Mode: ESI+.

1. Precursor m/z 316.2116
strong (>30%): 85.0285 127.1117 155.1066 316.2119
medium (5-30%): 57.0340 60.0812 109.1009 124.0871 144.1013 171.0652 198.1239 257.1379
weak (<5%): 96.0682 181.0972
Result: [M+H]+ of CAR 9:1;O, C16H29NO5 (rule-based lipid annotation). Only the carbons, unsaturation and extra oxygens of the chain are known. RT = 2.7 min.
Peak assignments: m/z 316.2119 C16H30NO5+ precursor; m/z 257.1379 C13H21O5+ loss of C3H9N; m/z 171.0652 C8H11O4+; m/z 155.1066 C9H15O2+; m/z 144.1013 C7H14NO2+; m/z 127.1117 C8H15O+; m/z 109.1009 C8H13+; m/z 85.0285 C4H5O2+; m/z 60.0812 C3H10N+; m/z 57.0340 C3H5O+

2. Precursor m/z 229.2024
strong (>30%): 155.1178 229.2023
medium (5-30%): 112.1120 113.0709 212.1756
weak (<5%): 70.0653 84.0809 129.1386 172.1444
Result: Ion C11H25N4O+, likely [M+H]+ of C11H24N4O; structure open. RT = 2.7 min.
Chance of each structure for C11H24N4O [M+H]+: NCCCNCCCCN1CCCNC1=O (in silico), p=0.15; N-(3-aminopropyl)-N'-(3-isocyanatopropyl)butane-1,4-diamine, NCCCNCCCCNCCCN=C=O, p=0.03; not listed, p=0.82
Peak assignments: m/z 229.2023 C11H25N4O+ precursor; m/z 212.1756 C11H22N3O+ loss of NH3; m/z 172.1444 C8H18N3O+ loss of C3H7N; m/z 155.1178 C8H15N2O+ loss of C3H10N2; m/z 113.0709 C5H9N2O+; m/z 112.1120 C7H14N+

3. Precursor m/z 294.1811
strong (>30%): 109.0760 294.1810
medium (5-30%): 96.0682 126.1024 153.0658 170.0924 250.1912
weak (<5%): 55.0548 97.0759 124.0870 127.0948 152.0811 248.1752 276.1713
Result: Ion C15H24N3O3+, likely [M+H]+ of C15H23N3O3; structure open. Class: Carboxylic acids and derivatives. RT = 2.7 min.
Peak assignments: m/z 294.1810 C15H24N3O3+ precursor; m/z 276.1713 C15H22N3O2+ loss of H2O; m/z 250.1912 C14H24N3O+ loss of CO2; m/z 248.1752 C14H22N3O+ loss of CH2O2; m/z 170.0924 C7H12N3O2+; m/z 153.0658 C7H9N2O2+; m/z 152.0811 C7H10N3O+; m/z 126.1024 C6H12N3+; m/z 109.0760 C6H9N2+

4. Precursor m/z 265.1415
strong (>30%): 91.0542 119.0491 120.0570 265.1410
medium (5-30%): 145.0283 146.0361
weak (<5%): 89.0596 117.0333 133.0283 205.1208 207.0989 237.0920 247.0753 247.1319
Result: Unassigned. RT = 2.7 min

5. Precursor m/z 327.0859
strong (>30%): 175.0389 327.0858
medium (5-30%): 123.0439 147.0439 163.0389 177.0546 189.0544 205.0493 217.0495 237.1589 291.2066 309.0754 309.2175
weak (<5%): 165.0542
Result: Composition C18H15O6+; not identified further. Class: Flavonoids. RT = 2.8 min.
Peak assignments: m/z 327.0858 C18H15O6+ precursor; m/z 309.0754 C18H13O5+ loss of H2O; m/z 217.0495 C12H9O4+; m/z 205.0493 C11H9O4+; m/z 189.0544 C11H9O3+; m/z 177.0546 C10H9O3+; m/z 175.0389 C10H7O3+; m/z 163.0389 C9H7O3+; m/z 147.0439 C9H7O2+; m/z 123.0439 C7H7O2+

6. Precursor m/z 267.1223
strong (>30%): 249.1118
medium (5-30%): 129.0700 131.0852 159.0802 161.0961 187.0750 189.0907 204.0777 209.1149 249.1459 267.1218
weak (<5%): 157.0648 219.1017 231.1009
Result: Ion C14H19O5+, likely [M+H]+ of C14H18O5; structure open. RT = 2.8 min.
Peak assignments: m/z 267.1218 C14H19O5+ precursor; m/z 249.1118 C14H17O4+ loss of H2O; m/z 231.1009 C14H15O3+ loss of 2 H2O; m/z 219.1017 C13H15O3+ loss of CH4O2; m/z 189.0907 C12H13O2+ loss of C2H6O3; m/z 187.0750 C12H11O2+ loss of C2H8O3; m/z 161.0961 C11H13O+; m/z 159.0802 C11H11O+; m/z 157.0648 C11H9O+; m/z 131.0852 C10H11+; m/z 129.0700 C10H9+

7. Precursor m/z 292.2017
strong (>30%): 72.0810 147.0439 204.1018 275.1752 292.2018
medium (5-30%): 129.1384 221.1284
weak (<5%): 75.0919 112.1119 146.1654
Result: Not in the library, but it fragments like a known compound (NCCCCNCCCNC(=O)C=Cc1ccccc1) offset by +15.9949 = +O. Formula C16H25N3O2, [M+H]+. Reads as an extra oxygen (hydroxylated or oxidized form). The scaffold is a hypothesis. RT = 2.8 min.
Peak assignments: m/z 292.2018 C16H26N3O2+ precursor; m/z 275.1752 C16H23N2O2+ loss of NH3; m/z 221.1284 C12H17N2O2+ loss of C4H9N; m/z 204.1018 C12H14NO2+ loss of C4H12N2; m/z 147.0439 C9H7O2+; m/z 112.1119 C7H14N+; m/z 72.0810 C4H10N+

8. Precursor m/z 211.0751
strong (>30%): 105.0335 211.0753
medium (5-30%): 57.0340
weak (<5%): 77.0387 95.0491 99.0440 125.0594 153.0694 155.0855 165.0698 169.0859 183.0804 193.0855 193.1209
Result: Composition C14H11O2+; not identified further. RT = 2.9 min.
Peak assignments: m/z 211.0753 C14H11O2+ precursor; m/z 183.0804 C13H11O+ loss of CO; m/z 165.0698 C13H9+ loss of CH2O2; m/z 155.0855 C12H11+ loss of C2O2; m/z 153.0694 C12H9+ loss of C2H2O2; m/z 105.0335 C7H5O+; m/z 95.0491 C6H7O+; m/z 77.0387 C6H5+; m/z 57.0340 C3H5O+

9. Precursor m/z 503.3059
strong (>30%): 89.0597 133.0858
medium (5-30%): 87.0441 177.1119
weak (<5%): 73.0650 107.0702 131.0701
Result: undecaethylene glycol, C22H46O12, [M+H]+, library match (level 2). SMILES OCCOCCOCCOCCOCCOCCOCCOCCOCCOCCOCCO. Belongs to Organic oxygen compounds / Organooxygen compounds. RT = 2.9 min.
Peak assignments: m/z 177.1119 C8H17O4+; m/z 133.0858 C6H13O3+; m/z 131.0701 C6H11O3+; m/z 107.0702 C4H11O3+; m/z 89.0597 C4H9O2+; m/z 87.0441 C4H7O2+

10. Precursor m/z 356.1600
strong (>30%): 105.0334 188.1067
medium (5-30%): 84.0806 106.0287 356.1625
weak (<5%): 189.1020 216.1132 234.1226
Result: Ion C19H22N3O4+, likely [M+H]+ of C19H21N3O4; structure open. RT = 2.9 min.
Chance of each structure for C19H21N3O4 [M+H]+: O=C(NCCCCC(NC(=O)c1cccnc1)C(=O)O)c1ccccc1 (in silico), p=0.17; O=C(NCCCCC(NC(=O)c1ccccc1)C(=O)O)c1cccnc1 (in silico), p=0.04; not listed, p=0.79
Peak assignments: m/z 356.1625 C19H22N3O4+ precursor; m/z 188.1067 C12H14NO+; m/z 106.0287 C6H4NO+; m/z 105.0334 C7H5O+; m/z 84.0806 C5H10N+

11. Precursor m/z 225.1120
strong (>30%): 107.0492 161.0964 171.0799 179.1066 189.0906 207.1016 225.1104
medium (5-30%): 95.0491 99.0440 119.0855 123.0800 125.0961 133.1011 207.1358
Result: Unknown. RT = 2.9 min

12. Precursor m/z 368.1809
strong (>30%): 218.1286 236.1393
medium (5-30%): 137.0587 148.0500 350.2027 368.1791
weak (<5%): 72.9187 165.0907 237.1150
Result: Ion C17H26N3O6+, likely [M+H]+ of C17H25N3O6; structure open. RT = 3.0 min.
Chance of each structure for C17H25N3O6 [M+H]+: CCCCCC(O)c1cnc2ccn(C3OC(CO)C(O)C3O)c(=O)n12 (in silico), p=0.15; not listed, p=0.85
Peak assignments: m/z 368.1791 C17H26N3O6+ precursor; m/z 236.1393 C12H18N3O2+; m/z 218.1286 C12H16N3O+; m/z 165.0907 C10H13O2+; m/z 148.0500 C7H6N3O+

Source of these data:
Source given for the study: environmental samples
Acquired on: Q Exactive
Preparation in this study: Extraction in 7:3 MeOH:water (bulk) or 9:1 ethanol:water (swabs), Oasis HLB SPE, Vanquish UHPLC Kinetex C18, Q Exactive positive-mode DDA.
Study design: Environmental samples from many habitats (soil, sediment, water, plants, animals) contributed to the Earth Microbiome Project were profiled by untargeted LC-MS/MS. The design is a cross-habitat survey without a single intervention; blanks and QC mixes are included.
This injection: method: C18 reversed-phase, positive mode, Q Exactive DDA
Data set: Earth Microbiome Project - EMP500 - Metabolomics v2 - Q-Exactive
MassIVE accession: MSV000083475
